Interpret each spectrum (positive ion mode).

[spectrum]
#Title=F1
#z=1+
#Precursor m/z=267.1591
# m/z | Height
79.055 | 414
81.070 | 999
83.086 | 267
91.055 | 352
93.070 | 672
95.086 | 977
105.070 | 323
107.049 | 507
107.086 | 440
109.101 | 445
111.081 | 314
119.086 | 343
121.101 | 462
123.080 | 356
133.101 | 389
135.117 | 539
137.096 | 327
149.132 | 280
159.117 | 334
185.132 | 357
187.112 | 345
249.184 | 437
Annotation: The ion is C15H23O4+. Eluted at 251 s.
Assigned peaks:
  79.055: C6H7+ (loss of C9H16O4)
  81.070: C6H9+ (loss of C9H14O4)
  83.086: C6H11+ (loss of C9H12O4)
  91.055: C7H7+ (loss of C8H16O4)
  93.070: C7H9+ (loss of C8H14O4)
  95.086: C7H11+ (loss of C8H12O4)
  105.070: C8H9+ (loss of C7H14O4)
  107.049: C7H7O+ (loss of C8H16O3)
  107.086: C8H11+ (loss of C7H12O4)
  109.101: C8H13+ (loss of C7H10O4)
  111.081: C7H11O+ (loss of C8H12O3)
  119.086: C9H11+ (loss of C6H12O4)
  123.080: C8H11O+ (loss of C7H12O3)
  133.101: C10H13+ (loss of C5H10O4)
  135.117: C10H15+ (loss of C5H8O4)
  137.096: C9H13O+ (loss of C6H10O3)
  149.132: C11H17+ (loss of C4H6O4)
  159.117: C12H15+ (loss of C3H8O4)
  185.132: C14H17+ (loss of CH6O4)
  187.112: C13H15O+ (loss of C2H8O3)

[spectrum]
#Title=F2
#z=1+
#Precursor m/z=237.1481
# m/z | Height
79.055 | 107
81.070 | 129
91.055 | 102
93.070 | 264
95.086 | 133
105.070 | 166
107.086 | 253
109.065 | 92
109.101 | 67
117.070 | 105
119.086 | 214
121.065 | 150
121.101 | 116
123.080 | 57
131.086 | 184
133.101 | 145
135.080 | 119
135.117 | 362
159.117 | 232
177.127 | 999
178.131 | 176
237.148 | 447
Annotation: The ion is C14H21O3+. Eluted at 258 s.
Assigned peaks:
  79.055: C6H7+ (loss of C8H14O3)
  81.070: C6H9+ (loss of C8H12O3)
  91.055: C7H7+ (loss of C7H14O3)
  93.070: C7H9+ (loss of C7H12O3)
  95.086: C7H11+ (loss of C7H10O3)
  105.070: C8H9+ (loss of C6H12O3)
  107.086: C8H11+ (loss of C6H10O3)
  109.065: C7H9O+ (loss of C7H12O2)
  109.101: C8H13+ (loss of C6H8O3)
  117.070: C9H9+ (loss of C5H12O3)
  119.086: C9H11+ (loss of C5H10O3)
  121.065: C8H9O+ (loss of C6H12O2)
  123.080: C8H11O+ (loss of C6H10O2)
  131.086: C10H11+ (loss of C4H10O3)
  133.101: C10H13+ (loss of C4H8O3)
  135.080: C9H11O+ (loss of C5H10O2)
  135.117: C10H15+ (loss of C4H6O3)
  159.117: C12H15+ (loss of C2H6O3)
  177.127: C12H17O+ (loss of C2H4O2)
  237.148: C14H21O3+ (precursor)

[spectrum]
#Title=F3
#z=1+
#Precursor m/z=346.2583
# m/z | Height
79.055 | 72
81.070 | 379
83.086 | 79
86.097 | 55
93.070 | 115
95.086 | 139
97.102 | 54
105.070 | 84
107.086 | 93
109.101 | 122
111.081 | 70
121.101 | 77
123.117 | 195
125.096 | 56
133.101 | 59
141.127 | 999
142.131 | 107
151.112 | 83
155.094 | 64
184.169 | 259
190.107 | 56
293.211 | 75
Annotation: The ion is C18H36NO5+. Eluted at 252 s.
Assigned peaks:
  79.055: C6H7+
  81.070: C6H9+
  83.086: C6H11+
  93.070: C7H9+
  95.086: C7H11+
  97.102: C7H13+
  105.070: C8H9+
  107.086: C8H11+
  109.101: C8H13+
  111.081: C7H11O+
  123.117: C9H15+
  125.096: C8H13O+
  133.101: C10H13+
  141.127: C9H17O+
  151.112: C10H15O+ (loss of C8H21NO4)
  184.169: C11H22NO+ (loss of C7H14O4)
  190.107: C8H16NO4+ (loss of C10H20O)
  293.211: C18H29O3+ (loss of 2 H2O + NH3)

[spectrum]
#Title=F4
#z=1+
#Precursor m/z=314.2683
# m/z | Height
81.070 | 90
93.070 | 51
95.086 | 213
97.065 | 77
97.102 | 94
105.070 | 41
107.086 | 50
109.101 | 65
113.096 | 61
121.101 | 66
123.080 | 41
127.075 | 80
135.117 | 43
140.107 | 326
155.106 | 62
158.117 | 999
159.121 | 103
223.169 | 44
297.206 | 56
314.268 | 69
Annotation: C18H36NO3+; most likely C18H35NO3 as [M+H]+. No structure assigned. Eluted at 260 s.
Assigned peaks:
  81.070: C6H9+
  93.070: C7H9+
  95.086: C7H11+
  97.065: C6H9O+
  97.102: C7H13+
  105.070: C8H9+
  107.086: C8H11+
  109.101: C8H13+
  113.096: C7H13O+
  123.080: C8H11O+ (loss of C10H25NO2)
  127.075: C7H11O2+ (loss of C11H25NO)
  135.117: C10H15+ (loss of C8H21NO3)
  140.107: C8H14NO+ (loss of C10H22O2)
  155.106: C9H15O2+ (loss of C9H21NO)
  158.117: C8H16NO2+ (loss of C10H20O)
  314.268: C18H36NO3+ (precursor)

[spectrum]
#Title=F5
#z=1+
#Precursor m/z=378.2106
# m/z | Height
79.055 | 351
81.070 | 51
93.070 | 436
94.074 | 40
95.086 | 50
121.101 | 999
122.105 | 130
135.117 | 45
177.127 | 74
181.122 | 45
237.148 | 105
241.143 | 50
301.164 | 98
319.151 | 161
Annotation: C17H32NO8+; most likely C17H28O8 as [M+NH4]+. No structure assigned. Eluted at 260 s.
Chance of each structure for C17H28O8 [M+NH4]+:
  4,6,8-triacetyloxynonan-2-yl acetate, CC(=O)OC(C)CC(CC(CC(C)OC(C)=O)OC(C)=O)OC(C)=O (0.21)
  [5-acetyloxy-3,3-bis(2-acetyloxyethyl)pentyl] acetate, CC(=O)OCCC(CCOC(C)=O)(CCOC(C)=O)CCOC(C)=O (0.14)
  [(2R,3R,4R,5S)-3,4,5-triacetyloxynonan-2-yl] acetate, CCCCC(OC(C)=O)C(OC(C)=O)C(OC(C)=O)C(C)OC(C)=O (0.06)
  not listed (0.59)
Assigned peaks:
  79.055: C6H7+
  81.070: C6H9+
  93.070: C7H9+
  95.086: C7H11+
  135.117: C10H15+
  177.127: C12H17O+
  181.122: C11H17O2+ (loss of C6H15NO6)
  237.148: C14H21O3+ (loss of C3H11NO5)
  241.143: C13H21O4+ (loss of C4H11NO4)
  301.164: C15H25O6+ (loss of C2H7NO2)

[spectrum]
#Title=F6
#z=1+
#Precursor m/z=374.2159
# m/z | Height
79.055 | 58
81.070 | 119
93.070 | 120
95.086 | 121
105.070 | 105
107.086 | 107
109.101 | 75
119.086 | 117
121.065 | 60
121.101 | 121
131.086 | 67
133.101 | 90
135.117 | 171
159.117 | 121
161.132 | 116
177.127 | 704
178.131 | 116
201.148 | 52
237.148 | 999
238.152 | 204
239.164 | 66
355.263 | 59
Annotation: C18H32NO7+; most likely C18H28O7 as [M+NH4]+. No structure assigned. Eluted at 258 s.
Assigned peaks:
  79.055: C6H7+
  81.070: C6H9+
  93.070: C7H9+
  95.086: C7H11+
  105.070: C8H9+
  107.086: C8H11+
  109.101: C8H13+
  119.086: C9H11+
  121.065: C8H9O+
  131.086: C10H11+
  133.101: C10H13+
  135.117: C10H15+
  159.117: C12H15+
  161.132: C12H17+
  177.127: C12H17O+ (loss of C6H15NO6)
  201.148: C11H21O3+ (loss of C7H11NO4)
  237.148: C14H21O3+ (loss of C4H11NO4)
  239.164: C14H23O3+ (loss of C4H9NO4)

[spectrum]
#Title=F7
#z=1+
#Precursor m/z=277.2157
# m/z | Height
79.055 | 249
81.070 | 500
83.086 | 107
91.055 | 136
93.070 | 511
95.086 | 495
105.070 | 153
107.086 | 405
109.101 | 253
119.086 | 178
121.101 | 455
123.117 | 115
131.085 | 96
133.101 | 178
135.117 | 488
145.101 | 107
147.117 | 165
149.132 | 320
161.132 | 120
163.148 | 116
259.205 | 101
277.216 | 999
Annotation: The ion is C18H29O2+. Eluted at 249 s.
Assigned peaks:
  79.055: C6H7+ (loss of C12H22O2)
  81.070: C6H9+ (loss of C12H20O2)
  83.086: C6H11+ (loss of C12H18O2)
  91.055: C7H7+ (loss of C11H22O2)
  93.070: C7H9+ (loss of C11H20O2)
  95.086: C7H11+ (loss of C11H18O2)
  105.070: C8H9+ (loss of C10H20O2)
  107.086: C8H11+ (loss of C10H18O2)
  109.101: C8H13+ (loss of C10H16O2)
  119.086: C9H11+ (loss of C9H18O2)
  123.117: C9H15+ (loss of C9H14O2)
  131.085: C10H11+ (loss of C8H18O2)
  133.101: C10H13+ (loss of C8H16O2)
  135.117: C10H15+ (loss of C8H14O2)
  145.101: C11H13+ (loss of C7H16O2)
  147.117: C11H15+ (loss of C7H14O2)
  149.132: C11H17+ (loss of C7H12O2)
  161.132: C12H17+ (loss of C6H12O2)
  163.148: C12H19+ (loss of C6H10O2)
  259.205: C18H27O+ (loss of H2O)
  277.216: C18H29O2+ (precursor)

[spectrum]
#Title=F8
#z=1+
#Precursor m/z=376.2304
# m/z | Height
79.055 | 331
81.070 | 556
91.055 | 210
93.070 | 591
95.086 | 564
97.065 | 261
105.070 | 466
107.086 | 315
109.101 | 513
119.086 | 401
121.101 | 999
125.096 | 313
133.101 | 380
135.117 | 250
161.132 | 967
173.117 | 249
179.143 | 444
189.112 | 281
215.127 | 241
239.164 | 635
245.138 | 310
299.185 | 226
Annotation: C18H34NO7+; most likely C18H30O7 as [M+NH4]+. No structure assigned. Eluted at 256 s.
Assigned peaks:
  79.055: C6H7+
  81.070: C6H9+
  91.055: C7H7+
  93.070: C7H9+
  95.086: C7H11+
  97.065: C6H9O+
  105.070: C8H9+
  107.086: C8H11+
  109.101: C8H13+
  119.086: C9H11+
  125.096: C8H13O+
  133.101: C10H13+
  135.117: C10H15+
  161.132: C12H17+
  173.117: C9H17O3+
  179.143: C12H19O+ (loss of C6H15NO6)
  189.112: C9H17O4+ (loss of C9H17NO3)
  215.127: C11H19O4+ (loss of C7H15NO3)
  239.164: C14H23O3+ (loss of C4H11NO4)
  245.138: C12H21O5+ (loss of C6H13NO2)
  299.185: C16H27O5+ (loss of C2H7NO2)

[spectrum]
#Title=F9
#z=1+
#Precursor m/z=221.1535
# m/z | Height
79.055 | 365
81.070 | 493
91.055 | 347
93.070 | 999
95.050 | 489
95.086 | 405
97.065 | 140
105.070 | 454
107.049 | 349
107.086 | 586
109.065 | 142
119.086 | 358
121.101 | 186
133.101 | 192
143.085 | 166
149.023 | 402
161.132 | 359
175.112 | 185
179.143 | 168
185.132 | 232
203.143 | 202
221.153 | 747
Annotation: The ion is C14H21O2+. Eluted at 263 s.
Assigned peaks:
  79.055: C6H7+ (loss of C8H14O2)
  81.070: C6H9+ (loss of C8H12O2)
  91.055: C7H7+ (loss of C7H14O2)
  93.070: C7H9+ (loss of C7H12O2)
  95.050: C6H7O+ (loss of C8H14O)
  95.086: C7H11+ (loss of C7H10O2)
  97.065: C6H9O+ (loss of C8H12O)
  105.070: C8H9+ (loss of C6H12O2)
  107.049: C7H7O+ (loss of C7H14O)
  107.086: C8H11+ (loss of C6H10O2)
  109.065: C7H9O+ (loss of C7H12O)
  119.086: C9H11+ (loss of C5H10O2)
  133.101: C10H13+ (loss of C4H8O2)
  143.085: C11H11+ (loss of C3H10O2)
  161.132: C12H17+ (loss of C2H4O2)
  175.112: C12H15O+ (loss of C2H6O)
  179.143: C12H19O+ (loss of C2H2O)
  185.132: C14H17+ (loss of 2 H2O)
  203.143: C14H19O+ (loss of H2O)
  221.153: C14H21O2+ (precursor)

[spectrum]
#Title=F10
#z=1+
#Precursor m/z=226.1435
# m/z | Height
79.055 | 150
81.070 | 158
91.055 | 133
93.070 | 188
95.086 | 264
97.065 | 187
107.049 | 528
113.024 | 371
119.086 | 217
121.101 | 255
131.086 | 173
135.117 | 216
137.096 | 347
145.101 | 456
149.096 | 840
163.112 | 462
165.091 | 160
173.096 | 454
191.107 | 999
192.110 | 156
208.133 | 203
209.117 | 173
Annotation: The ion is C12H20NO3+. Eluted at 262 s.
Assigned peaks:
  79.055: C6H7+ (loss of C6H13NO3)
  81.070: C6H9+ (loss of C6H11NO3)
  91.055: C7H7+ (loss of C5H13NO3)
  93.070: C7H9+ (loss of C5H11NO3)
  95.086: C7H11+ (loss of C5H9NO3)
  97.065: C6H9O+ (loss of C6H11NO2)
  107.049: C7H7O+ (loss of C5H13NO2)
  113.024: C5H5O3+ (loss of C7H15N)
  119.086: C9H11+ (loss of C3H9NO3)
  131.086: C10H11+ (loss of C2H9NO3)
  135.117: C10H15+ (loss of C2H5NO3)
  137.096: C9H13O+ (loss of C3H7NO2)
  145.101: C11H13+ (loss of CH7NO3)
  149.096: C10H13O+ (loss of C2H7NO2)
  163.112: C11H15O+ (loss of CH5NO2)
  165.091: C10H13O2+ (loss of C2H7NO)
  173.096: C12H13O+ (loss of 2 H2O + NH3)
  191.107: C12H15O2+ (loss of H2O + NH3)
  208.133: C12H18NO2+ (loss of H2O)
  209.117: C12H17O3+ (loss of NH3)

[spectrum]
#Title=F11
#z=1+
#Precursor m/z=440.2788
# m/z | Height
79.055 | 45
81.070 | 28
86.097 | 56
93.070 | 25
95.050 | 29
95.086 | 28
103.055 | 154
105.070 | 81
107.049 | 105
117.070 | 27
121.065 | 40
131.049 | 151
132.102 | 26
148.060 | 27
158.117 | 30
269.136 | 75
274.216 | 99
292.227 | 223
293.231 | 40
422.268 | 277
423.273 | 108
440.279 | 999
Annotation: Ion formula probably C27H38NO4+. Eluted at 250 s.
Assigned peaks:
  79.055: C6H7+
  81.070: C6H9+
  86.097: C5H12N+
  93.070: C7H9+
  95.050: C6H7O+
  95.086: C7H11+
  103.055: C8H7+
  105.070: C8H9+
  107.049: C7H7O+
  117.070: C9H9+
  121.065: C8H9O+
  131.049: C9H7O+
  132.102: C6H14NO2+
  148.060: C5H10NO4+
  158.117: C8H16NO2+
  274.216: C18H28NO+ (loss of C9H10O3)
  292.227: C18H30NO2+ (loss of C9H8O2)
  422.268: C27H36NO3+ (loss of H2O)
  440.279: C27H38NO4+ (precursor)

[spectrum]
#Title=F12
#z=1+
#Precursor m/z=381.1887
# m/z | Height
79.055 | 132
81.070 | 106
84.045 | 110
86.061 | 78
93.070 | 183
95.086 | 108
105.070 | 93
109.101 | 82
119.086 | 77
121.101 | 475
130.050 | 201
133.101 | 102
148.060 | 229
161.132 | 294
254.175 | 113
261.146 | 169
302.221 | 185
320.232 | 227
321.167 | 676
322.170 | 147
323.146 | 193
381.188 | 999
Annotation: C18H30NaO7+; most likely C18H30O7 as [M+Na]+. No structure assigned. Eluted at 261 s.
Assigned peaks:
  79.055: C6H7+
  81.070: C6H9+
  93.070: C7H9+
  95.086: C7H11+
  105.070: C8H9+
  109.101: C8H13+
  119.086: C9H11+
  133.101: C10H13+
  161.132: C12H17+
  261.146: C14H22NaO3+ (loss of C4H8O4)
  321.167: C16H26NaO5+ (loss of C2H4O2)
  323.146: C15H24NaO6+ (loss of C3H6O)
  381.188: C18H30NaO7+ (precursor)

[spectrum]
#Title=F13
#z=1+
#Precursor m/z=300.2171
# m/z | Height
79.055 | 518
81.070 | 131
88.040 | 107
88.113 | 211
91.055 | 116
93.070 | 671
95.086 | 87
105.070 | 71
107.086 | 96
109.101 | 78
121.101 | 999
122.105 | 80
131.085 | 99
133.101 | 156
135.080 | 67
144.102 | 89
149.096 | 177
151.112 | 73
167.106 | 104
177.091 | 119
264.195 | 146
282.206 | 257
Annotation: C16H30NO4+; most likely C16H29NO4 as [M+H]+. No structure assigned. Eluted at 259 s.
Assigned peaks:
  79.055: C6H7+
  81.070: C6H9+
  88.040: C3H6NO2+
  88.113: C5H14N+
  91.055: C7H7+
  93.070: C7H9+
  95.086: C7H11+
  105.070: C8H9+ (loss of C8H21NO4)
  107.086: C8H11+ (loss of C8H19NO4)
  109.101: C8H13+ (loss of C8H17NO4)
  131.085: C10H11+ (loss of C6H19NO4)
  133.101: C10H13+ (loss of C6H17NO4)
  135.080: C9H11O+ (loss of C7H19NO3)
  144.102: C7H14NO2+ (loss of C9H16O2)
  149.096: C10H13O+ (loss of C6H17NO3)
  151.112: C10H15O+ (loss of C6H15NO3)
  167.106: C10H15O2+ (loss of C6H15NO2)
  264.195: C16H26NO2+ (loss of 2 H2O)
  282.206: C16H28NO3+ (loss of H2O)

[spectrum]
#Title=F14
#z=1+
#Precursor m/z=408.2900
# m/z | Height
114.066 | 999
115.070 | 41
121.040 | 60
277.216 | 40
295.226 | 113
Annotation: Unassigned. Eluted at 262 s.

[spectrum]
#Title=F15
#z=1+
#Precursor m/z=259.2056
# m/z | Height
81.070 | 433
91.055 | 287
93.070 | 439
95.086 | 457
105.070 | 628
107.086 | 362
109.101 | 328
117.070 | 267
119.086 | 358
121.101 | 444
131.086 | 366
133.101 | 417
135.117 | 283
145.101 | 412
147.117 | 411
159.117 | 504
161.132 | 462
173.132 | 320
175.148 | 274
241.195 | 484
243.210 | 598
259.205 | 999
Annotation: The ion is C18H27O+. Class: Fatty Acyls. Eluted at 259 s.
Assigned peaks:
  81.070: C6H9+ (loss of C12H18O)
  91.055: C7H7+ (loss of C11H20O)
  93.070: C7H9+ (loss of C11H18O)
  95.086: C7H11+ (loss of C11H16O)
  105.070: C8H9+ (loss of C10H18O)
  107.086: C8H11+ (loss of C10H16O)
  109.101: C8H13+ (loss of C10H14O)
  117.070: C9H9+ (loss of C9H18O)
  119.086: C9H11+ (loss of C9H16O)
  131.086: C10H11+ (loss of C8H16O)
  133.101: C10H13+ (loss of C8H14O)
  135.117: C10H15+ (loss of C8H12O)
  145.101: C11H13+ (loss of C7H14O)
  147.117: C11H15+ (loss of C7H12O)
  159.117: C12H15+ (loss of C6H12O)
  161.132: C12H17+ (loss of C6H10O)
  173.132: C13H17+ (loss of C5H10O)
  175.148: C13H19+ (loss of C5H8O)
  241.195: C18H25+ (loss of H2O)
  259.205: C18H27O+ (precursor)

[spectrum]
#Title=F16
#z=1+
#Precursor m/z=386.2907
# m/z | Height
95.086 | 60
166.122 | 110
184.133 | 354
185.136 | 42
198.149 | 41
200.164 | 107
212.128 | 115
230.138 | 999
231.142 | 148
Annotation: Ion formula probably C21H40NO5+. Eluted at 251 s.
Assigned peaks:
  95.086: C7H11+
  166.122: C10H16NO+
  184.133: C10H18NO2+
  198.149: C11H20NO2+ (loss of C10H20O3)
  200.164: C11H22NO2+ (loss of C10H18O3)
  212.128: C11H18NO3+ (loss of C10H22O2)
  230.138: C11H20NO4+ (loss of C10H20O)

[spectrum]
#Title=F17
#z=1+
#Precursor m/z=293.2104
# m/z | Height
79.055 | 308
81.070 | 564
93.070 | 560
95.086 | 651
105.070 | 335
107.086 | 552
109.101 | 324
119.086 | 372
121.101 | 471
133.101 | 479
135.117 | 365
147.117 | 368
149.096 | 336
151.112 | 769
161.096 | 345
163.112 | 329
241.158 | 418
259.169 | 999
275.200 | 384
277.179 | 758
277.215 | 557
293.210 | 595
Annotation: The ion is C18H29O3+. Eluted at 252 s.
Assigned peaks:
  79.055: C6H7+
  81.070: C6H9+
  93.070: C7H9+
  95.086: C7H11+ (loss of C11H18O3)
  105.070: C8H9+ (loss of C10H20O3)
  107.086: C8H11+ (loss of C10H18O3)
  109.101: C8H13+ (loss of C10H16O3)
  119.086: C9H11+ (loss of C9H18O3)
  133.101: C10H13+ (loss of C8H16O3)
  135.117: C10H15+ (loss of C8H14O3)
  147.117: C11H15+ (loss of C7H14O3)
  149.096: C10H13O+ (loss of C8H16O2)
  151.112: C10H15O+ (loss of C8H14O2)
  161.096: C11H13O+ (loss of C7H16O2)
  163.112: C11H15O+ (loss of C7H14O2)
  241.158: C17H21O+ (loss of CH8O2)
  259.169: C17H23O2+ (loss of CH6O)
  275.200: C18H27O2+ (loss of H2O)
  277.179: C17H25O3+ (loss of CH4)
  293.210: C18H29O3+ (precursor)

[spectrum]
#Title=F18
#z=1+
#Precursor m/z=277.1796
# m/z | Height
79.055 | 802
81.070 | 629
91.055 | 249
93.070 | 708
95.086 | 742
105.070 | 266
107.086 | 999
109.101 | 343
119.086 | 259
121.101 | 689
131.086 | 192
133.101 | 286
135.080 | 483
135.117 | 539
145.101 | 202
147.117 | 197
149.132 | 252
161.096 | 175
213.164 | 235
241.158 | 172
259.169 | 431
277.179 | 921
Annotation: The ion is C17H25O3+. Possibly an in-source product of F17. Eluted at 255 s.
Assigned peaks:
  79.055: C6H7+ (loss of C11H18O3)
  81.070: C6H9+ (loss of C11H16O3)
  91.055: C7H7+ (loss of C10H18O3)
  93.070: C7H9+ (loss of C10H16O3)
  95.086: C7H11+ (loss of C10H14O3)
  105.070: C8H9+ (loss of C9H16O3)
  107.086: C8H11+ (loss of C9H14O3)
  109.101: C8H13+ (loss of C9H12O3)
  119.086: C9H11+ (loss of C8H14O3)
  131.086: C10H11+ (loss of C7H14O3)
  133.101: C10H13+ (loss of C7H12O3)
  135.080: C9H11O+ (loss of C8H14O2)
  135.117: C10H15+ (loss of C7H10O3)
  145.101: C11H13+ (loss of C6H12O3)
  147.117: C11H15+ (loss of C6H10O3)
  149.132: C11H17+ (loss of C6H8O3)
  161.096: C11H13O+ (loss of C6H12O2)
  213.164: C16H21+ (loss of CH2O2 + H2O)
  241.158: C17H21O+ (loss of 2 H2O)
  259.169: C17H23O2+ (loss of H2O)
  277.179: C17H25O3+ (precursor)

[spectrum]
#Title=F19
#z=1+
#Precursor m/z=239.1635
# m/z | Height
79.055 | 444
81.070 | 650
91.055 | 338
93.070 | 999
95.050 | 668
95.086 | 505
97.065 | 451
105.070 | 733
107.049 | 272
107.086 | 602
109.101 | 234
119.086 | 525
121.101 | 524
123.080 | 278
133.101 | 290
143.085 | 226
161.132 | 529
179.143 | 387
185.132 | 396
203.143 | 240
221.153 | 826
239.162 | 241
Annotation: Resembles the [M+H]+ spectrum of 8-[3-oxo-2-[(E)-pent-2-enyl]cyclopenten-1-yl]octanoic acid (CCC=CCC1=C(CCCCCCCC(=O)O)CCC1=O, m/z 293.2111); the precursor differs by -C4H6. Likely C14H22O3, observed as [M+H]+. The link is tentative. Eluted at 263 s.
Assigned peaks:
  79.055: C6H7+ (loss of C8H16O3)
  81.070: C6H9+ (loss of C8H14O3)
  91.055: C7H7+ (loss of C7H16O3)
  93.070: C7H9+ (loss of C7H14O3)
  95.050: C6H7O+ (loss of C8H16O2)
  95.086: C7H11+ (loss of C7H12O3)
  97.065: C6H9O+ (loss of C8H14O2)
  105.070: C8H9+ (loss of C6H14O3)
  107.049: C7H7O+ (loss of C7H16O2)
  107.086: C8H11+ (loss of C6H12O3)
  109.101: C8H13+ (loss of C6H10O3)
  119.086: C9H11+ (loss of C5H12O3)
  123.080: C8H11O+ (loss of C6H12O2)
  133.101: C10H13+ (loss of C4H10O3)
  143.085: C11H11+ (loss of C3H12O3)
  203.143: C14H19O+ (loss of 2 H2O)
  221.153: C14H21O2+ (loss of H2O)
  239.162: C14H23O3+ (precursor)

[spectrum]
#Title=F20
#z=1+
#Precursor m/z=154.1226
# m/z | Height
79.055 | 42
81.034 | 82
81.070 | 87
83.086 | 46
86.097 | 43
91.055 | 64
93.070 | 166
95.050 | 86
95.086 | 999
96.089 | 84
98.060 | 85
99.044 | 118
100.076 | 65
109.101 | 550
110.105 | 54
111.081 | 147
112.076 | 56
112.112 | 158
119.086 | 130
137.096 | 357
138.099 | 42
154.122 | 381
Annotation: The ion is C9H16NO+. Possibly formed in the source. Eluted at 264 s.
Assigned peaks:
  79.055: C6H7+ (loss of C3H9NO)
  81.034: C5H5O+ (loss of C4H11N)
  81.070: C6H9+ (loss of C3H7NO)
  83.086: C6H11+ (loss of C3H5NO)
  86.097: C5H12N+ (loss of C4H4O)
  91.055: C7H7+ (loss of C2H9NO)
  93.070: C7H9+ (loss of C2H7NO)
  95.050: C6H7O+ (loss of C3H9N)
  95.086: C7H11+ (loss of C2H5NO)
  98.060: C5H8NO+ (loss of C4H8)
  100.076: C5H10NO+ (loss of C4H6)
  109.101: C8H13+ (loss of CH3NO)
  111.081: C7H11O+ (loss of C2H5N)
  112.076: C6H10NO+ (loss of C3H6)
  112.112: C7H14N+ (loss of C2H2O)
  119.086: C9H11+ (loss of H2O + NH3)
  137.096: C9H13O+ (loss of NH3)
  154.122: C9H16NO+ (precursor)

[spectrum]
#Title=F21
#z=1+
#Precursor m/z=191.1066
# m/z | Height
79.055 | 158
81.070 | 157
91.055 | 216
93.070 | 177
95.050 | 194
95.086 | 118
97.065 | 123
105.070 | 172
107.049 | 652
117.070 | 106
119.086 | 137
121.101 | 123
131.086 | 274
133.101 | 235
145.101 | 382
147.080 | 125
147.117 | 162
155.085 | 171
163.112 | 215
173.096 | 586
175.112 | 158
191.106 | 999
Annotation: The ion is C12H15O2+. Eluted at 262 s.
Assigned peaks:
  79.055: C6H7+ (loss of C6H8O2)
  81.070: C6H9+ (loss of C6H6O2)
  91.055: C7H7+ (loss of C5H8O2)
  93.070: C7H9+ (loss of C5H6O2)
  95.050: C6H7O+ (loss of C6H8O)
  95.086: C7H11+ (loss of C5H4O2)
  97.065: C6H9O+ (loss of C6H6O)
  105.070: C8H9+ (loss of C4H6O2)
  107.049: C7H7O+ (loss of C5H8O)
  117.070: C9H9+ (loss of C3H6O2)
  119.086: C9H11+ (loss of C3H4O2)
  131.086: C10H11+ (loss of C2H4O2)
  133.101: C10H13+ (loss of C2H2O2)
  145.101: C11H13+ (loss of CH2O2)
  147.080: C10H11O+ (loss of C2H4O)
  147.117: C11H15+ (loss of CO2)
  155.085: C12H11+ (loss of 2 H2O)
  163.112: C11H15O+ (loss of CO)
  173.096: C12H13O+ (loss of H2O)
  191.106: C12H15O2+ (precursor)

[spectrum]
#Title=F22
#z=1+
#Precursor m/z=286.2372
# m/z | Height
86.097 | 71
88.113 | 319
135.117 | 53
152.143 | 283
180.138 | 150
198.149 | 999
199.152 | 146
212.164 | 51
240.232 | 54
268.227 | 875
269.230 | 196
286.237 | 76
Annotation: C16H32NO3+; most likely C16H31NO3 as [M+H]+. No structure assigned. Eluted at 265 s.
Chance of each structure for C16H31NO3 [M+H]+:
  CCCCCNC(=O)CCCCCCCCCC(=O)O (in silico) (0.06)
  CCC(C)CNC(=O)CCCCCCCCCC(=O)O (in silico) (0.04)
  not listed (0.90)
Assigned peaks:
  86.097: C5H12N+
  88.113: C5H14N+ (loss of C11H18O3)
  135.117: C10H15+ (loss of C6H17NO3)
  152.143: C10H18N+ (loss of C6H14O3)
  198.149: C11H20NO2+ (loss of C5H12O)
  212.164: C12H22NO2+ (loss of C4H10O)
  240.232: C15H30NO+ (loss of CH2O2)
  268.227: C16H30NO2+ (loss of H2O)
  286.237: C16H32NO3+ (precursor)

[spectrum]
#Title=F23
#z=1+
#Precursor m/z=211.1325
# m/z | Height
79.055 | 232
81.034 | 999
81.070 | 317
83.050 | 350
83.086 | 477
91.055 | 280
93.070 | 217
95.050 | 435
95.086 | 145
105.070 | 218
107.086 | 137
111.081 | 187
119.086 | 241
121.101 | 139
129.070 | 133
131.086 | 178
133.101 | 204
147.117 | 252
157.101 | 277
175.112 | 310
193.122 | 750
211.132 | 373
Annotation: The ion is C12H19O3+. Eluted at 248 s.
Assigned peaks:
  79.055: C6H7+ (loss of C6H12O3)
  81.034: C5H5O+ (loss of C7H14O2)
  81.070: C6H9+ (loss of C6H10O3)
  83.050: C5H7O+ (loss of C7H12O2)
  83.086: C6H11+ (loss of C6H8O3)
  91.055: C7H7+ (loss of C5H12O3)
  93.070: C7H9+ (loss of C5H10O3)
  95.050: C6H7O+ (loss of C6H12O2)
  95.086: C7H11+ (loss of C5H8O3)
  105.070: C8H9+ (loss of C4H10O3)
  107.086: C8H11+ (loss of C4H8O3)
  111.081: C7H11O+ (loss of C5H8O2)
  119.086: C9H11+ (loss of C3H8O3)
  129.070: C10H9+ (loss of C2H10O3)
  131.086: C10H11+ (loss of C2H8O3)
  133.101: C10H13+ (loss of C2H6O3)
  147.117: C11H15+ (loss of CH2O2 + H2O)
  157.101: C12H13+ (loss of 3 H2O)
  175.112: C12H15O+ (loss of 2 H2O)
  193.122: C12H17O2+ (loss of H2O)
  211.132: C12H19O3+ (precursor)

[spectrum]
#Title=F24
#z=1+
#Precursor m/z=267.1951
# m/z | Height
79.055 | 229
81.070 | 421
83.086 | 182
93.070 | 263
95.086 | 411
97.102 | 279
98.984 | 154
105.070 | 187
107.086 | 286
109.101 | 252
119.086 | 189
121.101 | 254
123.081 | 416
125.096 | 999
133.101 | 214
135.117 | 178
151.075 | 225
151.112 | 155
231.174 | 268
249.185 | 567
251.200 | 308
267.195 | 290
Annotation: The ion is C16H27O3+. Eluted at 260 s.
Assigned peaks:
  79.055: C6H7+ (loss of C10H20O3)
  81.070: C6H9+ (loss of C10H18O3)
  83.086: C6H11+ (loss of C10H16O3)
  93.070: C7H9+ (loss of C9H18O3)
  95.086: C7H11+ (loss of C9H16O3)
  97.102: C7H13+ (loss of C9H14O3)
  105.070: C8H9+ (loss of C8H18O3)
  107.086: C8H11+ (loss of C8H16O3)
  109.101: C8H13+ (loss of C8H14O3)
  119.086: C9H11+ (loss of C7H16O3)
  123.081: C8H11O+ (loss of C8H16O2)
  125.096: C8H13O+ (loss of C8H14O2)
  133.101: C10H13+ (loss of C6H14O3)
  135.117: C10H15+ (loss of C6H12O3)
  151.075: C9H11O2+ (loss of C7H16O)
  151.112: C10H15O+ (loss of C6H12O2)
  231.174: C16H23O+ (loss of 2 H2O)
  249.185: C16H25O2+ (loss of H2O)
  267.195: C16H27O3+ (precursor)

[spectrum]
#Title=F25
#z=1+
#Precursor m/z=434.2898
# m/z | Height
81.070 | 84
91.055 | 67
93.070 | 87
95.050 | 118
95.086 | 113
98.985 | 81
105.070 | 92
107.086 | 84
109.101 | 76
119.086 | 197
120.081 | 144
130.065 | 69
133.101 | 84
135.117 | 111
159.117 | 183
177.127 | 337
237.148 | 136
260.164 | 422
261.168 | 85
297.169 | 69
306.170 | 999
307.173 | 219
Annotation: The ion is C25H40NO5+. Eluted at 256 s.
Assigned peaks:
  81.070: C6H9+
  91.055: C7H7+
  93.070: C7H9+
  95.050: C6H7O+
  95.086: C7H11+
  105.070: C8H9+
  107.086: C8H11+
  109.101: C8H13+
  119.086: C9H11+
  120.081: C8H10N+
  130.065: C9H8N+
  133.101: C10H13+
  135.117: C10H15+
  159.117: C12H15+
  177.127: C12H17O+
  237.148: C14H21O3+ (loss of C11H19NO2)
  260.164: C16H22NO2+ (loss of C9H18O3)
  297.169: C16H25O5+ (loss of C9H15N)
  306.170: C17H24NO4+ (loss of C8H16O)

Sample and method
Sample origin: Homo sapiens
Acquired on: Q Exactive
Preparation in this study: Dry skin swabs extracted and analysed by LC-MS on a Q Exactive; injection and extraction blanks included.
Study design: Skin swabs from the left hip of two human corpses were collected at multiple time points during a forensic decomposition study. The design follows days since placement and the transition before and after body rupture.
Clinical group: post rupture
Material: skin swab, left hip (dry swab)
Time: 18 days since placement
Title: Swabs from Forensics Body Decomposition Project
